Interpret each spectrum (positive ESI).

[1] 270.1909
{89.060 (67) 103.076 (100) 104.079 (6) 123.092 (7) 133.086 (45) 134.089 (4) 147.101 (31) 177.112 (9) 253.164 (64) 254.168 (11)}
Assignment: C11H24O6, seen as [M+NH4]+; assigned to 2,5,8,11,14-Pentaoxahexadecan-16-ol, COCCOCCOCCOCCOCCO. It comes off at 1.9 min.
Chance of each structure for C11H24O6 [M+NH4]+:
- 2,5,8,11,14-Pentaoxahexadecan-16-ol, COCCOCCOCCOCCOCCO (95%)
- none of these (5%)
Annotated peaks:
- m/z 89.060 C4H9O2+
- m/z 103.076 C5H11O2+ (piece *CCOCCOC)
- m/z 147.101 C7H15O3+ (piece *CCOCCOCCOC)
- m/z 177.112 C8H17O4+
- m/z 253.164 C11H25O6+

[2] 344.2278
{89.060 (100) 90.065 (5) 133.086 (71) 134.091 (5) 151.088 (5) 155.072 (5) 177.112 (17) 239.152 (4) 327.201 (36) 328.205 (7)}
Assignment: C14H30O8, seen as [M+NH4]+; assigned to heptaethylene glycol, OCCOCCOCCOCCOCCOCCOCCO. Likely class: Organooxygen compounds. It comes off at 1.9 min.
Chance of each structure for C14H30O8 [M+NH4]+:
- heptaethylene glycol, OCCOCCOCCOCCOCCOCCOCCO (96%)
- none of these (4%)
Annotated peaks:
- m/z 89.060 C4H9O2+ (piece *CCOCCO)
- m/z 177.112 C8H17O4+ (piece *CCOCCOCCOCCO)
- m/z 327.201 C14H31O8+

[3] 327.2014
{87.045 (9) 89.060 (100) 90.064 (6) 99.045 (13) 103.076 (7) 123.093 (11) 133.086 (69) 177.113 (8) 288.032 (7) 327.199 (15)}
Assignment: The ion is C14H31O8+. Likely class: Organooxygen compounds. Co-elutes with scan 2, which gives this ion as a fragment: possibly formed in the source. It comes off at 1.9 min.
Annotated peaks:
- m/z 87.045 C4H7O2+
- m/z 89.060 C4H9O2+
- m/z 99.045 C5H7O2+
- m/z 103.076 C5H11O2+
- m/z 177.113 C8H17O4+
- m/z 327.199 C14H31O8+ precursor

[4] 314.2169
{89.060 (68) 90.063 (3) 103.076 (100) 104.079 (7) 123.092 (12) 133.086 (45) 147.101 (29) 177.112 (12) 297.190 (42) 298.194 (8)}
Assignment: C13H32NO7+; most likely C13H28O7 as [M+NH4]+. No structure assigned. Likely class: Organooxygen compounds. It comes off at 2.0 min.
Chance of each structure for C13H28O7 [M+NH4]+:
- hexaethylene glycol monomethyl ether, COCCOCCOCCOCCOCCOCCO (50%)
- none of these (50%)
Annotated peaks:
- m/z 89.060 C4H9O2+
- m/z 103.076 C5H11O2+
- m/z 147.101 C7H15O3+
- m/z 297.190 C13H29O7+

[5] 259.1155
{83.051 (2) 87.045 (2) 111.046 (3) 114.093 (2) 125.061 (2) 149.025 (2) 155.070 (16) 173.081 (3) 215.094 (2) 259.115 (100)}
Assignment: C10H20NaO6+; most likely C10H20O6 as [M+Na]+. No structure assigned. Likely class: Carboxylic acids and derivatives. This ion alone may not settle the call. It comes off at 2.0 min.
Annotated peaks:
- m/z 83.051 C5H7O+
- m/z 87.045 C4H7O2+
- m/z 111.046 C6H7O2+
- m/z 125.061 C7H9O2+
- m/z 259.115 C10H20NaO6+ precursor

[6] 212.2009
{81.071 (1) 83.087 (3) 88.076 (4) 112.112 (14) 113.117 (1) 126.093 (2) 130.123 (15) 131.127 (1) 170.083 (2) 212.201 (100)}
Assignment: C13H26NO+; most likely C13H25NO as [M+H]+. No structure assigned. It comes off at 2.0 min.
Chance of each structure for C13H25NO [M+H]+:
- N-cyclohexyl-N-methylcyclohexanamine oxide, C[N+]([O-])(C1CCCCC1)C1CCCCC1 (in silico) (9%)
- 2-[cyclohexyl(methyl)amino]cyclohexan-1-ol, CN(C1CCCCC1)C1CCCCC1O (7%)
- none of these (84%)
Annotated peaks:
- m/z 81.071 C6H9+
- m/z 83.087 C6H11+
- m/z 88.076 C4H10NO+
- m/z 112.112 C7H14N+
- m/z 126.093 C7H12NO+
- m/z 130.123 C7H16NO+
- m/z 212.201 C13H26NO+ precursor

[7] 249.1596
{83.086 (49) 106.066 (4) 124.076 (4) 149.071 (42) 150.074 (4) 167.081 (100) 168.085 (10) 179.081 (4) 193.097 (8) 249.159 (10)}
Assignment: C14H21N2O2+; most likely C14H20N2O2 as [M+H]+. No structure assigned. Likely class: Benzene and substituted derivatives. It comes off at 2.0 min.
Annotated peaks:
- m/z 83.086 C6H11+
- m/z 149.071 C8H9N2O+
- m/z 167.081 C8H11N2O2+
- m/z 193.097 C10H13N2O2+
- m/z 249.159 C14H21N2O2+ precursor

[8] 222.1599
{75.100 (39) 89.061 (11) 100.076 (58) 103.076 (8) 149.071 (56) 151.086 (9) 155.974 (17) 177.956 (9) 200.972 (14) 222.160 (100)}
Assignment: C12H20N3O+; most likely C12H19N3O as [M+H]+. No structure assigned. Likely class: Benzene and substituted derivatives. It comes off at 2.0 min.
Chance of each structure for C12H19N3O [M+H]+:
- 3-(3-amino-4-methylphenyl)-1,1-diethylurea, CCN(CC)C(=O)Nc1ccc(C)c(N)c1 (12%)
- 3-(3-amino-2-methylphenyl)-1,1-diethylurea, CCN(CC)C(=O)Nc1cccc(N)c1C (11%)
- 3-(5-amino-2-methylphenyl)-1,1-diethylurea, CCN(CC)C(=O)Nc1cc(N)ccc1C (8%)
- none of these (69%)
Annotated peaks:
- m/z 100.076 C5H10NO+
- m/z 149.071 C8H9N2O+
- m/z 151.086 C8H11N2O+
- m/z 222.160 C12H20N3O+ precursor

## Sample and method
Species: Homo sapiens
MS platform: Q Exactive
Preparation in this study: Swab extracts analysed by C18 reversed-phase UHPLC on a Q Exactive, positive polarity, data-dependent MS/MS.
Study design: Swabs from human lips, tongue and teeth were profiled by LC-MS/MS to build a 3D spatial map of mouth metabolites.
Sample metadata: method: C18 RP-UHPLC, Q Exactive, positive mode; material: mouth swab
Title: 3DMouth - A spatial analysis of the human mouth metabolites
